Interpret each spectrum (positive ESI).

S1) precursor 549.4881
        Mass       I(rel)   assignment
     57.0703          185      C4H9+
     57.0874           39
     67.0545           57      C5H7+
     69.0703          157      C5H9+
     71.0858           67     C5H11+
     81.0699           67      C6H9+
     83.0856           82     C6H11+
     85.0649           42     C5H9O+
     85.1014           86     C6H13+
     95.0856          256     C7H11+
     97.1014           86     C7H13+
    109.1014          100     C8H13+
    121.1012           52     C9H13+
    148.8548           49
    269.7495           47
    539.6686           47
    549.4879          999  precursor
Ion formula C35H65O4+; adduct and structure open. Class: Glycerolipids. Confidence 1.00.

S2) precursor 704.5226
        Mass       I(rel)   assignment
    184.0735          999 C5H15NO4P+
Lipid PC 30:1 (C38H74NO8P, [M+H]+); chains and positions are not fixed. Confidence 0.98.

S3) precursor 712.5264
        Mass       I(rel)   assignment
    184.0734          999 C5H15NO4P+
    512.7805           40
    604.9835           34
ether phosphatidylcholine; PC O-32:4; C40H74NO7P; [M+H]+.

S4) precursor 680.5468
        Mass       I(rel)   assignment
    107.0225           32
    262.2528          999   C18H32N+
    280.2635           52  C18H34NO+
    518.4927           35
    680.5491           53  precursor
Ion C40H74NO7+, likely [M+H-H2O]+ of C40H75NO8; structure open. Class: Sphingolipids. Confidence 0.97.

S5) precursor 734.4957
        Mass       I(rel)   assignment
     83.0856           42     C6H11+
    184.0737          245
    185.0775           65
    186.0778           46
    219.2117           51    C16H27+
    313.2730          215  C19H37O3+
    360.1526           40
    549.4889          999  C35H65O4+
phosphatidylserine; PS 32:1; C38H72NO10P; [M+H]+.

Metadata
Source: Homo sapiens
Instrument: Thermo Q Exactive Orbitrap
Study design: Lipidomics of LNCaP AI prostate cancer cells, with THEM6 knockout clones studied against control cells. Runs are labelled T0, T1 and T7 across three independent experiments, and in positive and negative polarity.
Strain: LNCaP AI
Method: positive polarity, reversed-phase C18
Material: LNCaP AI cells
Extract: butanol-methanol (1:1)
Sample: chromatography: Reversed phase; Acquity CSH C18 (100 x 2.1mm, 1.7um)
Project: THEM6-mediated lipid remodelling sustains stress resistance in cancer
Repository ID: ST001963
